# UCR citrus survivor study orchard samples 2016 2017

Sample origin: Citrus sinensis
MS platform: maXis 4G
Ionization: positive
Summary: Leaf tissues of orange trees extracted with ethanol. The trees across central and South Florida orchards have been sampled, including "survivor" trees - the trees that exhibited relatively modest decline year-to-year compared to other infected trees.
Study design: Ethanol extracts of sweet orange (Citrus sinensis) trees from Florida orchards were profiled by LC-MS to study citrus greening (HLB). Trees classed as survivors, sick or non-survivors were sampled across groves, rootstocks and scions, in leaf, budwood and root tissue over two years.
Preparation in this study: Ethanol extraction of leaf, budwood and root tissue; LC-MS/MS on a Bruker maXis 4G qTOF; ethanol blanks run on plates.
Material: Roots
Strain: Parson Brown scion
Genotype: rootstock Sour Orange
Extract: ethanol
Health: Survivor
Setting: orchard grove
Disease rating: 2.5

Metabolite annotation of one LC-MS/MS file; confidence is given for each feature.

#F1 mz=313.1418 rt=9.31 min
203.028 3
215.032 4 C12H7O4+
217.045 3
227.065 2
229.049 5 C13H9O4+
241.050 3
242.057 4
243.102 3
255.107 2
256.102 2
257.076 21 C15H13O4+
271.078 2
271.094 2 C16H15O4+
278.739 3
285.145 3 C18H21O3+
295.131 2 C19H19O3+
297.114 2
313.142 100 C19H21O4+ precursor
Assignment: Composition C19H21O4+; not identified further. Possibly formed in the source.

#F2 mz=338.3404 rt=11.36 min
81.070 2 C6H9+
83.084 2 C6H11+
95.083 2 C7H11+
97.101 5 C7H13+
111.113 2
114.090 3 C6H12NO+
125.094 1 C8H13O+
135.114 2
137.132 2 C10H17+
139.111 1 C9H15O+
142.120 2 C8H16NO+
149.130 2 C11H17+
156.139 2
268.263 2 C17H34NO+
303.303 4 C22H39+
321.313 13 C22H41O+
322.316 1
338.341 100 C22H44NO+ precursor
Assignment: Likely formula C22H43NO ([M+H]+, ion C22H44NO+).

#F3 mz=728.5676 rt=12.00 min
121.101 7 C9H13+
259.242 6 C19H31+
276.267 89 C19H34N+
277.272 19
294.279 16 C19H36NO+
295.281 6
368.313 6 C22H42NO3+
519.510 7 C35H67O2+
530.488 20 C35H64NO2+
531.498 16
548.504 63 C35H66NO3+
549.506 14
566.524 8 C39H68NO+
599.498 7 C39H67O4+
601.511 9 C39H69O4+
710.555 100 C41H76NO8+
711.562 35
712.566 11
Assignment: [M+H]+ of HexCer 35:2;O3, C41H77NO9.

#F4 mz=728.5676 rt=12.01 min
121.101 9 C9H13+
169.120 7 C10H17O2+
264.272 9
276.267 100 C19H34N+
277.273 16
294.275 9 C19H36NO+
530.482 19
531.505 17 C36H67O2+
532.501 9 C35H66NO2+
548.506 34
549.513 24
550.505 7
566.512 9 C35H68NO4+
601.510 10 C39H69O4+
710.553 83 C41H76NO8+
711.497 8
711.562 34
712.571 7
Assignment: [M+H]+ of HexCer 35:2;O3, C41H77NO9.
